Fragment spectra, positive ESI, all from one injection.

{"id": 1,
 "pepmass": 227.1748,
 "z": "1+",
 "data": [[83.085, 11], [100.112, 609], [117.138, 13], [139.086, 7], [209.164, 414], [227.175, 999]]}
Ion formula C12H23N2O2+; adduct and structure open. Confidence 1.00. Eluted at 41 s.
Assigned peaks: m/z 100.112 C6H14N+; m/z 209.164 C12H21N2O+ loss of H2O; m/z 227.175 C12H23N2O2+ (precursor)

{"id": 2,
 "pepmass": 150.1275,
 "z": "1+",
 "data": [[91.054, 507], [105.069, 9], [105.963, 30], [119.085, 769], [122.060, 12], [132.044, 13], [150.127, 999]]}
Ion formula C10H16N+; adduct and structure open. Likely class: Benzene and substituted derivatives. Confidence 1.00. Eluted at 45 s.
Assigned peaks: m/z 91.054 C7H7+ loss of C3H9N; m/z 119.085 C9H11+ loss of CH5N; m/z 150.127 C10H16N+ (precursor)

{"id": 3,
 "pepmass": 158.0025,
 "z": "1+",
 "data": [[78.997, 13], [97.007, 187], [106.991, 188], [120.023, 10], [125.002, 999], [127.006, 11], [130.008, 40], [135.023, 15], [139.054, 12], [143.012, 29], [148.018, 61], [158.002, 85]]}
Not annotated. Eluted at 48 s.

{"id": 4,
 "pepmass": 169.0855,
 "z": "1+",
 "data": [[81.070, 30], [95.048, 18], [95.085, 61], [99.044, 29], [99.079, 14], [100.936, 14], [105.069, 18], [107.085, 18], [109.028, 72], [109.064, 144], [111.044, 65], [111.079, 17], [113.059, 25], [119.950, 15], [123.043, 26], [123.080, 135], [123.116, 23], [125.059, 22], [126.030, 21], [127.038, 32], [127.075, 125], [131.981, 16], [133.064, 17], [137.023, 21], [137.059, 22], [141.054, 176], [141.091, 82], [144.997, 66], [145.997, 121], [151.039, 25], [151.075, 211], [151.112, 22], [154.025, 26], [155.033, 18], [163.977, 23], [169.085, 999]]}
Likely formula C9H12O3 ([M+H]+, ion C9H13O3+). Confidence 0.79. Eluted at 49 s.
Assigned peaks: m/z 81.070 C6H9+ loss of C3H4O3; m/z 95.048 C6H7O+ loss of C3H6O2; m/z 95.085 C7H11+ loss of C2H2O3; m/z 99.044 C5H7O2+ loss of C4H6O; m/z 99.079 C6H11O+ loss of C3H2O2; m/z 105.069 C8H9+ loss of CH2O2 + H2O; m/z 107.085 C8H11+ loss of CH2O3; m/z 109.028 C6H5O2+ loss of C3H8O; m/z 109.064 C7H9O+ loss of C2H4O2; m/z 111.044 C6H7O2+ loss of C3H6O; m/z 111.079 C7H11O+ loss of C2H2O2; m/z 113.059 C6H9O2+ loss of C3H4O; m/z 123.043 C7H7O2+ loss of C2H6O; m/z 123.080 C8H11O+ loss of CH2O2; m/z 125.059 C7H9O2+ loss of C2H4O; m/z 127.038 C6H7O3+ loss of C3H6; m/z 127.075 C7H11O2+ loss of C2H2O; m/z 133.064 C9H9O+ loss of 2 H2O; m/z 137.059 C8H9O2+ loss of CH4O; m/z 141.054 C7H9O3+ loss of C2H4; m/z 141.091 C8H13O2+ loss of CO; m/z 151.075 C9H11O2+ loss of H2O; m/z 169.085 C9H13O3+ (precursor)

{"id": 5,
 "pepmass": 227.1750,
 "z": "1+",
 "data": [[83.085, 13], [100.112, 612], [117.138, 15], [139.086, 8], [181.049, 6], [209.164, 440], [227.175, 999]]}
Ion formula C12H23N2O2+; adduct and structure open. Confidence 1.00. Eluted at 54 s.
Assigned peaks: m/z 100.112 C6H14N+; m/z 209.164 C12H21N2O+ loss of H2O; m/z 227.175 C12H23N2O2+ (precursor)

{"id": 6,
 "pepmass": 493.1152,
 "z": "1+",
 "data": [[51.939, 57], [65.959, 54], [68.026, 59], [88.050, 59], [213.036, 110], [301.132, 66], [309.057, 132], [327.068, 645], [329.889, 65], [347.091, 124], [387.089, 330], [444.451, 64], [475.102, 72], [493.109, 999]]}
No confident match or formula. Eluted at 54 s.

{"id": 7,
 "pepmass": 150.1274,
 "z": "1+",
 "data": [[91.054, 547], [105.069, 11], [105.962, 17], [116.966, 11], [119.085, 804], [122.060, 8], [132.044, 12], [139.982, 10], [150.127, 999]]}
Ion formula C10H16N+; adduct and structure open. Likely class: Benzene and substituted derivatives. Confidence 1.00. Eluted at 58 s.
Assigned peaks: m/z 91.054 C7H7+ loss of C3H9N; m/z 119.085 C9H11+ loss of CH5N; m/z 150.127 C10H16N+ (precursor)

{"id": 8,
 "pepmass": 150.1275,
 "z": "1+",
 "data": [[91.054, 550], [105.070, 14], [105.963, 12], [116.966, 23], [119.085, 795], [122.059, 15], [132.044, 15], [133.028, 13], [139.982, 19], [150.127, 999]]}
Ion formula C10H16N+; adduct and structure open. Likely class: Benzene and substituted derivatives. Confidence 1.00. Eluted at 60 s.
Assigned peaks: m/z 91.054 C7H7+ loss of C3H9N; m/z 119.085 C9H11+ loss of CH5N; m/z 150.127 C10H16N+ (precursor)

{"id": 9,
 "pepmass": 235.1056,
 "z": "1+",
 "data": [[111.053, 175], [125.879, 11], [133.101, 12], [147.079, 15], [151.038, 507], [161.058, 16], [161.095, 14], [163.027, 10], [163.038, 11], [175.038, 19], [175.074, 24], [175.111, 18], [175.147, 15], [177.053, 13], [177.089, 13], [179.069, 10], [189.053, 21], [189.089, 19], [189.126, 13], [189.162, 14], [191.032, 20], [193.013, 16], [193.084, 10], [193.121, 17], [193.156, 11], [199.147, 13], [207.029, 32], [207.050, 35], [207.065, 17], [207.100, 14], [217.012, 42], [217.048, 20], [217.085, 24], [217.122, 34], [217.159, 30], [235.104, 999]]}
No confident match or formula. Eluted at 61 s.

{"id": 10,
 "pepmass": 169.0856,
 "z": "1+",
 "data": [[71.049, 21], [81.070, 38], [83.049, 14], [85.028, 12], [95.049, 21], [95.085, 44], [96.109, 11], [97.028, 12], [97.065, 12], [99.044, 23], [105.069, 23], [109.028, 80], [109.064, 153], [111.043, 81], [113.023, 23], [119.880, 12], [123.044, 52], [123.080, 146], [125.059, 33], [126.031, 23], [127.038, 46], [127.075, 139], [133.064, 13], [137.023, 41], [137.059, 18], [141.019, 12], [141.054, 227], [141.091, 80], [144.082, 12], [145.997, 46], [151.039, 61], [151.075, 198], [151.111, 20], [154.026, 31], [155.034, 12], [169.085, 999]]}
Likely formula C9H12O3 ([M+H]+, ion C9H13O3+). Confidence 0.80. Eluted at 62 s.
Chance of each structure for C9H12O3 [M+H]+: 3-methyl-2-(3-oxobutyl)-2H-furan-5-one, CC(=O)CCC1OC(=O)C=C1C, p=11%; 3,5-dimethyl-5-(2-oxopropyl)furan-2-one, CC(=O)CC1(C)C=C(C)C(=O)O1, p=4%; 8-oxaspiro[4.5]decane-7,9-dione, O=C1CC2(CCCC2)CC(=O)O1, p=3%; something else, p=82%
Assigned peaks: m/z 71.049 C4H7O+ loss of C5H6O2; m/z 81.070 C6H9+ loss of C3H4O3; m/z 83.049 C5H7O+ loss of C4H6O2; m/z 85.028 C4H5O2+ loss of C5H8O; m/z 95.049 C6H7O+ loss of C3H6O2; m/z 95.085 C7H11+ loss of C2H2O3; m/z 97.028 C5H5O2+ loss of C4H8O; m/z 97.065 C6H9O+ loss of C3H4O2; m/z 99.044 C5H7O2+ loss of C4H6O; m/z 105.069 C8H9+ loss of CH2O2 + H2O; m/z 109.028 C6H5O2+ loss of C3H8O; m/z 109.064 C7H9O+ loss of C2H4O2; m/z 111.043 C6H7O2+ loss of C3H6O; m/z 113.023 C5H5O3+ loss of C4H8; m/z 123.044 C7H7O2+ loss of C2H6O; m/z 123.080 C8H11O+ loss of CH2O2; m/z 125.059 C7H9O2+ loss of C2H4O; m/z 126.031 C6H6O3+•; m/z 127.038 C6H7O3+ loss of C3H6; m/z 127.075 C7H11O2+ loss of C2H2O; m/z 133.064 C9H9O+ loss of 2 H2O; m/z 137.059 C8H9O2+ loss of CH4O; m/z 141.054 C7H9O3+ loss of C2H4; m/z 141.091 C8H13O2+ loss of CO; m/z 151.075 C9H11O2+ loss of H2O; m/z 169.085 C9H13O3+ (precursor)

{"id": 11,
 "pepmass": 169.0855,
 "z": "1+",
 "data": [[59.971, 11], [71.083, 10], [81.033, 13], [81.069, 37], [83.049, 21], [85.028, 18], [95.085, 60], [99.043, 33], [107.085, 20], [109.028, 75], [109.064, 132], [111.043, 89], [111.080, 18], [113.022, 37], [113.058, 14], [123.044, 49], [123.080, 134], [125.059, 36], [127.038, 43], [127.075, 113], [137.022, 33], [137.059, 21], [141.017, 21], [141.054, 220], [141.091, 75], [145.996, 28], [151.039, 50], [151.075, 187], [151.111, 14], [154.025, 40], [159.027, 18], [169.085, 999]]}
Likely formula C9H12O3 ([M+H]+, ion C9H13O3+). Confidence 0.80. Eluted at 63 s.
Chance of each structure for C9H12O3 [M+H]+: 3-methyl-2-(3-oxobutyl)-2H-furan-5-one, CC(=O)CCC1OC(=O)C=C1C, p=11%; 3,5-dimethyl-5-(2-oxopropyl)furan-2-one, CC(=O)CC1(C)C=C(C)C(=O)O1, p=4%; 8-oxaspiro[4.5]decane-7,9-dione, O=C1CC2(CCCC2)CC(=O)O1, p=3%; something else, p=82%
Assigned peaks: m/z 81.033 C5H5O+ loss of C4H8O2; m/z 81.069 C6H9+ loss of C3H4O3; m/z 83.049 C5H7O+ loss of C4H6O2; m/z 85.028 C4H5O2+ loss of C5H8O; m/z 95.085 C7H11+ loss of C2H2O3; m/z 99.043 C5H7O2+ loss of C4H6O; m/z 107.085 C8H11+ loss of CH2O3; m/z 109.028 C6H5O2+ loss of C3H8O; m/z 109.064 C7H9O+ loss of C2H4O2; m/z 111.043 C6H7O2+ loss of C3H6O; m/z 111.080 C7H11O+ loss of C2H2O2; m/z 113.022 C5H5O3+ loss of C4H8; m/z 113.058 C6H9O2+ loss of C3H4O; m/z 123.044 C7H7O2+ loss of C2H6O; m/z 123.080 C8H11O+ loss of CH2O2; m/z 125.059 C7H9O2+ loss of C2H4O; m/z 127.038 C6H7O3+ loss of C3H6; m/z 127.075 C7H11O2+ loss of C2H2O; m/z 137.059 C8H9O2+ loss of CH4O; m/z 141.054 C7H9O3+ loss of C2H4; m/z 141.091 C8H13O2+ loss of CO; m/z 151.075 C9H11O2+ loss of H2O; m/z 169.085 C9H13O3+ (precursor)

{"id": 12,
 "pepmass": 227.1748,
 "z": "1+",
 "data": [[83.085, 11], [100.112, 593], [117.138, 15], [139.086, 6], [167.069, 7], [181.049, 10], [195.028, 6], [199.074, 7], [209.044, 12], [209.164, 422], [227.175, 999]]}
Ion formula C12H23N2O2+; adduct and structure open. Confidence 1.00. Eluted at 66 s.
Assigned peaks: m/z 100.112 C6H14N+; m/z 209.164 C12H21N2O+ loss of H2O; m/z 227.175 C12H23N2O2+ (precursor)

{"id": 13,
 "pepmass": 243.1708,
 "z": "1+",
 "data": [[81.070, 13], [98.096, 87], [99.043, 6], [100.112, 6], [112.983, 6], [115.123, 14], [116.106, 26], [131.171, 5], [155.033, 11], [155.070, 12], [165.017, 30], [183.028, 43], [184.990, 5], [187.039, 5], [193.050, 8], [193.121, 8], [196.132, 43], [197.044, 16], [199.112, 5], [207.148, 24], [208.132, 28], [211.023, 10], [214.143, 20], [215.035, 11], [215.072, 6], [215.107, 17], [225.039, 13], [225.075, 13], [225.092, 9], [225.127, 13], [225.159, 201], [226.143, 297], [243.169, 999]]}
Ion formula C12H23N2O3+; adduct and structure open. Confidence 0.99. Eluted at 70 s.
Assigned peaks: m/z 81.070 C6H9+; m/z 98.096 C6H12N+; m/z 115.123 C6H15N2+; m/z 116.106 C6H14NO+; m/z 155.070 C8H11O3+ loss of C4H12N2; m/z 196.132 C11H18NO2+ loss of CH5NO; m/z 207.148 C12H19N2O+ loss of 2 H2O; m/z 208.132 C12H18NO2+ loss of H2O + NH3; m/z 214.143 C11H20NO3+ loss of CH3N; m/z 225.159 C12H21N2O2+ loss of H2O; m/z 226.143 C12H20NO3+ loss of NH3; m/z 243.169 C12H23N2O3+ (precursor)

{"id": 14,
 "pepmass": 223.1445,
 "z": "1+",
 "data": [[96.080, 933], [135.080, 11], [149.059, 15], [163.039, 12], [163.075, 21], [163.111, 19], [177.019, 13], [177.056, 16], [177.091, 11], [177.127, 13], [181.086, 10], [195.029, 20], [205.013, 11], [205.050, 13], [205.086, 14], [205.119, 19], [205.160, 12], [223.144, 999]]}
Ion formula C12H19N2O2+; adduct and structure open. Confidence 0.98. Eluted at 70 s.
Assigned peaks: m/z 96.080 C6H10N+; m/z 223.144 C12H19N2O2+ (precursor)

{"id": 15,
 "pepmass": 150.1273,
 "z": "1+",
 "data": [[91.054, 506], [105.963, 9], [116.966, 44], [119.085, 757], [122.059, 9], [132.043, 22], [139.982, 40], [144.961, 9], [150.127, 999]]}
Ion formula C10H16N+; adduct and structure open. Likely class: Benzene and substituted derivatives. Confidence 1.00. Eluted at 71 s.
Assigned peaks: m/z 91.054 C7H7+ loss of C3H9N; m/z 119.085 C9H11+ loss of CH5N; m/z 150.127 C10H16N+ (precursor)

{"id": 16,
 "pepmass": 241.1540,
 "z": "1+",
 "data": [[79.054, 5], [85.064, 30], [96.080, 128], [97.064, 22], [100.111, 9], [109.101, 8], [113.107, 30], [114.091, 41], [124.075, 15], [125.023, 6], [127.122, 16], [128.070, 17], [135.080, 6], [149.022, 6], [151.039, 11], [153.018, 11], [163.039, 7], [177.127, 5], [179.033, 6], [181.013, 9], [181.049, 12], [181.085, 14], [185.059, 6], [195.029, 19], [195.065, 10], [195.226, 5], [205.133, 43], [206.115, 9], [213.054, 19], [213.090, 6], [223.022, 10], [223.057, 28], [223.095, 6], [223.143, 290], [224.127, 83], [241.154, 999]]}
Likely formula C12H20N2O3 ([M+H]+, ion C12H21N2O3+). Confidence 0.81. Eluted at 71 s.
Assigned peaks: m/z 85.064 C5H9O+; m/z 96.080 C6H10N+; m/z 97.064 C6H9O+; m/z 113.107 C6H13N2+; m/z 114.091 C6H12NO+; m/z 124.075 C7H10NO+; m/z 127.122 C7H15N2+; m/z 128.070 C6H10NO2+; m/z 181.085 C10H13O3+ loss of C2H8N2; m/z 205.133 C12H17N2O+ loss of 2 H2O; m/z 223.143 C12H19N2O2+ loss of H2O; m/z 224.127 C12H18NO3+ loss of NH3; m/z 241.154 C12H21N2O3+ (precursor)

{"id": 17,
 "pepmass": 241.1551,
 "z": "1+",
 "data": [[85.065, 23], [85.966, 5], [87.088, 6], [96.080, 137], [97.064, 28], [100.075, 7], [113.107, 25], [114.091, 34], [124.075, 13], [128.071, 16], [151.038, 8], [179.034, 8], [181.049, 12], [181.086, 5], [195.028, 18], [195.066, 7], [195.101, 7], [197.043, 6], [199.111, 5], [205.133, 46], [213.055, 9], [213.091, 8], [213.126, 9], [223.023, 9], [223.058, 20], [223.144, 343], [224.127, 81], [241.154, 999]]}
Ion formula C12H21N2O3+; adduct and structure open. Confidence 1.00. Eluted at 73 s.
Assigned peaks: m/z 85.065 C5H9O+; m/z 96.080 C6H10N+; m/z 97.064 C6H9O+; m/z 113.107 C6H13N2+; m/z 114.091 C6H12NO+; m/z 128.071 C6H10NO2+; m/z 205.133 C12H17N2O+ loss of 2 H2O; m/z 223.144 C12H19N2O2+ loss of H2O; m/z 224.127 C12H18NO3+ loss of NH3; m/z 241.154 C12H21N2O3+ (precursor)

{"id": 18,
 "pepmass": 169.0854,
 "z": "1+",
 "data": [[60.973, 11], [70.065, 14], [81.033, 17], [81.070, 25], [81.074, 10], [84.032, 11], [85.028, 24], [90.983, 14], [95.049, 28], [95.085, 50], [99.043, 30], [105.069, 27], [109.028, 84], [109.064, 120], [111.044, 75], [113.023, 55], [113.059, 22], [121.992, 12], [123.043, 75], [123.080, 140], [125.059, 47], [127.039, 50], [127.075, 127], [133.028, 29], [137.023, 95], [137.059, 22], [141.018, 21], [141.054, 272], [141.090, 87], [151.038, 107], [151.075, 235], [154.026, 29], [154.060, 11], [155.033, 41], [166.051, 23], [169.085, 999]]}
Likely formula C9H12O3 ([M+H]+, ion C9H13O3+). Confidence 0.89. Eluted at 77 s.
Assigned peaks: m/z 81.033 C5H5O+ loss of C4H8O2; m/z 81.070 C6H9+ loss of C3H4O3; m/z 85.028 C4H5O2+ loss of C5H8O; m/z 95.049 C6H7O+ loss of C3H6O2; m/z 95.085 C7H11+ loss of C2H2O3; m/z 99.043 C5H7O2+ loss of C4H6O; m/z 105.069 C8H9+ loss of CH2O2 + H2O; m/z 109.028 C6H5O2+ loss of C3H8O; m/z 109.064 C7H9O+ loss of C2H4O2; m/z 111.044 C6H7O2+ loss of C3H6O; m/z 113.023 C5H5O3+ loss of C4H8; m/z 113.059 C6H9O2+ loss of C3H4O; m/z 123.043 C7H7O2+ loss of C2H6O; m/z 123.080 C8H11O+ loss of CH2O2; m/z 125.059 C7H9O2+ loss of C2H4O; m/z 127.039 C6H7O3+ loss of C3H6; m/z 127.075 C7H11O2+ loss of C2H2O; m/z 137.059 C8H9O2+ loss of CH4O; m/z 141.054 C7H9O3+ loss of C2H4; m/z 141.090 C8H13O2+ loss of CO; m/z 151.075 C9H11O2+ loss of H2O; m/z 169.085 C9H13O3+ (precursor)

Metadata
Source given for the study: environmental samples
Acquired on: LTQ Orbitrap Elite
Run details: method: LC-MS/MS positive mode, LTQ Orbitrap Elite; material: aerosol; setting: coastal air; latitude and longitude as deposited: 32.87 N, 117.25 W
Dataset: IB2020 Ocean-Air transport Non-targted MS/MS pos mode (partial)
